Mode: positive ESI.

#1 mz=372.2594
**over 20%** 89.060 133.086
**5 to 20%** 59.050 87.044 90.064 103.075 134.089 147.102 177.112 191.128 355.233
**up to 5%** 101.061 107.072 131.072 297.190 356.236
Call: Fragments: 133.086 C6H13O3+, 89.060 C4H9O2+, 59.050 C3H7O+. Ion C16H38NO8+, likely [M+NH4]+ of C16H34O8; structure open. Confidence 1.00. RT = 141 s.
Candidates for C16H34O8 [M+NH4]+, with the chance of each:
- COCCOCCOCCOCCOCCOCCOCCOC: 0.08
- CC(O)COC(C)COCCOCCOCCOCCOCCO (in silico): 0.06
- OCCCOCCOCCOCCOCCOCCOCCCO: 0.04
- something else: 0.82

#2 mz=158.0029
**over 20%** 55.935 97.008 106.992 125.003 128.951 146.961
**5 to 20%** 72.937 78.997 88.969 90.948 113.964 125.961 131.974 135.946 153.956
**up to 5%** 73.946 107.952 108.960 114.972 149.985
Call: No annotation. RT = 147 s

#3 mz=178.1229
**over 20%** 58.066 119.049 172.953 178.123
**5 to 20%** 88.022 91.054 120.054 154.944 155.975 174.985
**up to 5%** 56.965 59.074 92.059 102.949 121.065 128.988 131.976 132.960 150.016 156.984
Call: Main product ions: 119.049 C8H7O+, 91.054 C7H7+, 58.066 C3H8N+. The ion is C11H16NO+. Confidence 0.99. RT = 55 s.
Candidates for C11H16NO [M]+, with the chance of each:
- (2-formylphenyl)methyl-trimethylazanium, C[N+](C)(C)Cc1ccccc1C=O: 0.28
- (3-formylphenyl)methyl-trimethylazanium, C[N+](C)(C)Cc1cccc(C=O)c1: 0.22
- trimethyl(phenacyl)azanium, C[N+](C)(C)CC(=O)c1ccccc1: 0.10
- something else: 0.40

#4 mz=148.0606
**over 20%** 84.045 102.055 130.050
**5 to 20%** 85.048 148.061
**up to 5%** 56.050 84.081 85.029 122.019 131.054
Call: The precursor loses CH2O2 (formic acid (or H2O + CO)) to 102.055. [M+H]+, C5H9NO4, NC(CCC(=O)O)C(=O)O, glutamic acid [level 2]. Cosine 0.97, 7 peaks. RT = 49 s

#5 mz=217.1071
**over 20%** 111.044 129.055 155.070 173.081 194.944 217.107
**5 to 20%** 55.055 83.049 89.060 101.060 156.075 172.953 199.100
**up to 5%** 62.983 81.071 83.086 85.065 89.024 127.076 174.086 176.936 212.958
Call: Assigned ions: 173.081 C8H13O4+, 155.070 C8H11O3+, 111.044 C6H7O2+. The ion is C10H17O5+. Confidence 0.99. RT = 142 s

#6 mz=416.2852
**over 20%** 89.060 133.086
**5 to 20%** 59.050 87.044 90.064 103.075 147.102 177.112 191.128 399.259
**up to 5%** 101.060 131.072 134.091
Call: Ion C18H42NO9+, likely [M+NH4]+ of C18H38O9; structure open. Confidence 0.99. RT = 148 s.
Candidates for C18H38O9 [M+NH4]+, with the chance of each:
- CC(O)COC(C)COCCOCCOCCOCCOCCOCCO (in silico): 0.13
- COCCOCCOCCOCCOCCOCCOCCOCCCO: 0.05
- COCCOCCOCCOCCOCCOCCOCCOCCOC: 0.05
- CC(CO)OCC(C)OCCOCCOCCOCCOCCOCCO (in silico): 0.03
- something else: 0.74

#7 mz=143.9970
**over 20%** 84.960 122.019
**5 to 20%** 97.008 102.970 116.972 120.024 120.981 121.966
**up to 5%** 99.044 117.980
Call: Unassigned. RT = 81 s

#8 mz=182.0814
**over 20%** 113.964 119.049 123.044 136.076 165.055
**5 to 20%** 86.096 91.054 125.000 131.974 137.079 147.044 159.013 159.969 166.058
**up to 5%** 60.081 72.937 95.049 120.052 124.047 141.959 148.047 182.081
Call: Losses: H3N (ammonia) to 165.055, CH2O2 (formic acid (or H2O + CO)) to 136.076. Characteristic ions: 136.076 tyrosine immonium, 91.054 benzyl/tropylium. Level 3: C9H11NO3 | [M+H]+ | Tyrosine or isomer | NC(Cc1ccc(O)cc1)C(=O)O. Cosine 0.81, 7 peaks. RT = 27 s

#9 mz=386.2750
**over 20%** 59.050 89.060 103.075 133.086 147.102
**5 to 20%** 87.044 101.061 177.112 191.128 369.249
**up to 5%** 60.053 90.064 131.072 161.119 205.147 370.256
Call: Assigned ions: 133.086 C6H13O3+, 89.060 C4H9O2+, 59.050 C3H7O+. Ion C17H40NO8+, likely [M+NH4]+ of C17H36O8; structure open. Class: Organooxygen compounds. Confidence 0.99. RT = 153 s

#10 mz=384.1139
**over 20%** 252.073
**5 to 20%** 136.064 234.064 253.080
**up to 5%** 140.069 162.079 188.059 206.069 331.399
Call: Level 2: S-N6-succinyladenosine | C14H17N5O8 | [M+H]+ | O=C(O)CC(Nc1ncnc2c1ncn2C1OC(CO)C(O)C1O)C(=O)O. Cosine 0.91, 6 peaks. RT = 48 s

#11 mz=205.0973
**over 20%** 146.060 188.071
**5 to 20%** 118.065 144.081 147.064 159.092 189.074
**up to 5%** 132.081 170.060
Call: Losses: H3N (ammonia) to 188.071, CH2O2 (formic acid (or H2O + CO)) to 159.092. Marker ions: 159.092 tryptophan immonium. C11H12N2O2, seen as [M+H]+. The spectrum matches Tryptophan, [nH]1cc(CC(N)C(=O)O)c2ccccc12 (MSI level 2). Could also be O=C(O)CNCc1c[nH]c2ccccc12. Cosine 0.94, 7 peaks. RT = 65 s

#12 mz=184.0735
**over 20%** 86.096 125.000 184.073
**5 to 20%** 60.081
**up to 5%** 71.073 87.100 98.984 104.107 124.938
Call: Peaks explained: 125.000 C2H6O4P+, 98.984 H4O4P+, 86.096 C5H12N+, 60.081 C3H10N+. Level 2: Phosphocholine | C5H15NO4P | [M]+ | C[N+](C)(C)CCOP(=O)(O)O. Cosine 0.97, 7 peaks. RT = 22 s

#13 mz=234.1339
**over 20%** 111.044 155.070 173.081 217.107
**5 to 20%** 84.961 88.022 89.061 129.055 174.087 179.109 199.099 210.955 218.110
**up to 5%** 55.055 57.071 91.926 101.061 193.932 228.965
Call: Peaks explained: 217.107 C10H17O5+, 173.081 C8H13O4+, 155.070 C8H11O3+, 129.055 C6H9O3+, 111.044 C6H7O2+, 89.061 C4H9O2+. The ion is C10H20NO5+. Confidence 1.00. RT = 144 s

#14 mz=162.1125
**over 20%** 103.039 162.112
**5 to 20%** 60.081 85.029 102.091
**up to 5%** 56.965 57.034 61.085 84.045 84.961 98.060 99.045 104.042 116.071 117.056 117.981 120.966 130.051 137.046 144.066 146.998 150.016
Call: Main product ions: 116.071 C5H10NO2+, 103.039 C4H7O3+, 102.091 C5H12NO+, 98.060 C5H8NO+, 85.029 C4H5O2+, 60.081 C3H10N+. The ion is C7H16NO3+. Confidence 1.00. RT = 29 s

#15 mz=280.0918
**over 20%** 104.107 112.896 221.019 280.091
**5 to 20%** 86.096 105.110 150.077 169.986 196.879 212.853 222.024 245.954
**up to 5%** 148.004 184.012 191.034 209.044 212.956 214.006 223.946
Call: Main product ions: 221.019 C5H11NaO6P+, 104.107 C5H14NO+, 86.096 C5H12N+. [M+Na]+ of C8H20NO6P: Glycero-3-phosphocholine, C[N+](C)(C)CCOP(=O)([O-])OCC(O)CO. Class: Glycerophospholipids. Confidence 0.93. RT = 20 s.
Candidates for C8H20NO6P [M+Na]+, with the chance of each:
- Glycero-3-phosphocholine, C[N+](C)(C)CCOP(=O)([O-])OCC(O)CO: 0.93
- something else: 0.07

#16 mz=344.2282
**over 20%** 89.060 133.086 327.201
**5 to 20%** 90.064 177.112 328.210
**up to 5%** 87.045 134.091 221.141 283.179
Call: Assigned ions: 327.201 C14H31O8+, 177.112 C8H17O4+, 133.086 C6H13O3+, 89.060 C4H9O2+. [M+NH4]+ of C14H30O8: heptaethylene glycol, OCCOCCOCCOCCOCCOCCOCCO. Confidence 0.96. RT = 107 s.
Candidates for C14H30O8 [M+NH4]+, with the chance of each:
- heptaethylene glycol, OCCOCCOCCOCCOCCOCCOCCO: 0.96
- something else: 0.04

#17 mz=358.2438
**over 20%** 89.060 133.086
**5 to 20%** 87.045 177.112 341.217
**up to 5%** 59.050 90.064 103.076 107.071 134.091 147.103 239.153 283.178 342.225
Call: Main product ions: 341.217 C15H33O8+, 177.112 C8H17O4+, 133.086 C6H13O3+, 89.060 C4H9O2+, 87.045 C4H7O2+, 59.050 C3H7O+. Ion C15H36NO8+, likely [M+NH4]+ of C15H32O8; structure open. Confidence 1.00. RT = 126 s.
Candidates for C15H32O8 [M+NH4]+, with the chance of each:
- COCCOCCOCCOCCOCCOCCOCCO: 0.30
- OCCCOCCOCCOCCOCCOCCOCCO: 0.19
- CC(O)COCCOCCOCCOCCOCCOCCO: 0.17
- CC(CO)OCCOCCOCCOCCOCCOCCO (in silico): 0.03
- something else: 0.31

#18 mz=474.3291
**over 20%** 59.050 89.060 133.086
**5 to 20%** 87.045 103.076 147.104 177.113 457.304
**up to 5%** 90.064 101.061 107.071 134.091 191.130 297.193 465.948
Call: Peaks explained: 133.086 C6H13O3+, 103.076 C5H11O2+, 89.060 C4H9O2+, 59.050 C3H7O+. Ion C21H48NO10+, likely [M+NH4]+ of C21H44O10; structure open. Confidence 0.99. RT = 165 s.
Candidates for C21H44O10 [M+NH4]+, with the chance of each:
- CCOCCOCCOCCOCCOCCOCCOCCOCCOCCOC: 0.12
- something else: 0.88

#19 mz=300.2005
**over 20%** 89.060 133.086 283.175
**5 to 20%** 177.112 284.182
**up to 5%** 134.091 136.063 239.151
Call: Peaks explained: 133.086 C6H13O3+, 89.060 C4H9O2+. [M+NH4]+ of C12H26O7: Hexaethylene glycol, OCCOCCOCCOCCOCCOCCO. Confidence 0.94. RT = 93 s.
Candidates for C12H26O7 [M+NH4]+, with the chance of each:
- Hexaethylene glycol, OCCOCCOCCOCCOCCOCCO: 0.94
- something else: 0.06

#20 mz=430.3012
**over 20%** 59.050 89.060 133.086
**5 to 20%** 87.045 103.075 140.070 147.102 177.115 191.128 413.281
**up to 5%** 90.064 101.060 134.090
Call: Main product ions: 133.086 C6H13O3+, 89.060 C4H9O2+. Ion C19H44NO9+, likely [M+NH4]+ of C19H40O9; structure open. Confidence 0.95. RT = 159 s

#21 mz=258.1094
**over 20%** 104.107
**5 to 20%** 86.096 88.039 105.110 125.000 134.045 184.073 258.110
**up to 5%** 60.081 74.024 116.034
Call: The precursor loses C3H6O2 (methyl acetate or propionic acid) to 184.073. Characteristic ions: 184.073 phosphocholine head group, 104.107 choline. C8H21NO6P, seen as [M]+. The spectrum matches Glycero-3-phosphocholine, C[N+](C)(C)CCOP(=O)(O)OCC(O)CO (MSI level 2). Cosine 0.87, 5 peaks. RT = 22 s

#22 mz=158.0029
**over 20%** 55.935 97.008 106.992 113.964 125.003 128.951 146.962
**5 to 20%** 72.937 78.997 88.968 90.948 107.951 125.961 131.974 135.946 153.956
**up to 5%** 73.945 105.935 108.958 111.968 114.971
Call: Unassigned. RT = 82 s

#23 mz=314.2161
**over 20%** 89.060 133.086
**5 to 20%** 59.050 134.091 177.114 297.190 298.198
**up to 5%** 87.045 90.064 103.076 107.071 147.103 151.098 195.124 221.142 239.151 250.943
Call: Fragment formulas: 297.190 C13H29O7+, 133.086 C6H13O3+, 89.060 C4H9O2+, 59.050 C3H7O+. Ion C13H32NO7+, likely [M+NH4]+ of C13H28O7; structure open. Class: Organooxygen compounds. Confidence 1.00. RT = 113 s.
Candidates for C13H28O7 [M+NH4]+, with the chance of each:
- hexaethylene glycol monomethyl ether, COCCOCCOCCOCCOCCOCCO: 0.30
- OCCCOCCOCCOCCOCCOCCO: 0.25
- CC(O)COCCOCCOCCOCCOCCO: 0.07
- something else: 0.38

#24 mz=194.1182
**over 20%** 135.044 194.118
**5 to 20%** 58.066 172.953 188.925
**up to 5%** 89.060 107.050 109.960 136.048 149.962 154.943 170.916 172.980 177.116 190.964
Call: Fragment formulas: 135.044 C8H7O2+, 58.066 C3H8N+. The ion is C11H16NO2+. Confidence 0.99. RT = 64 s.
Candidates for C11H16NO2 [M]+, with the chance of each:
- (4-carboxyphenyl)methyl-trimethylazanium, C[N+](C)(C)Cc1ccc(C(=O)O)cc1: 0.15
- C[N+](C)(C)CC(=O)c1ccc(O)cc1 (in silico): 0.07
- something else: 0.78

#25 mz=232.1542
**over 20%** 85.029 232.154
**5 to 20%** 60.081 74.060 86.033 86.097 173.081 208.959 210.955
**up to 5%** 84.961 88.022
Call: Fragment formulas: 173.081 C8H13O4+, 85.029 C4H5O2+, 74.060 C3H8NO+. CAR 4:0, C11H21NO4, [M+H]+; acylcarnitine by its class-specific fragments. RT = 43 s

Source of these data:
Organism: Mus musculus
MS platform: Q-Exactive
Preparation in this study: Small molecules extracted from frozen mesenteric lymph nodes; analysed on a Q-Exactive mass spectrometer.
Medium: high-fat diet
Genotype: LDLR knockout
Latitude and longitude as deposited: 32.84 N, 117.26 W
Treatment: IHH exposure in chamber
Time: 6 weeks
Material: mesenteric lymph node
Data set: Mouse Mesenteric Lymph Node Metabolites
Repository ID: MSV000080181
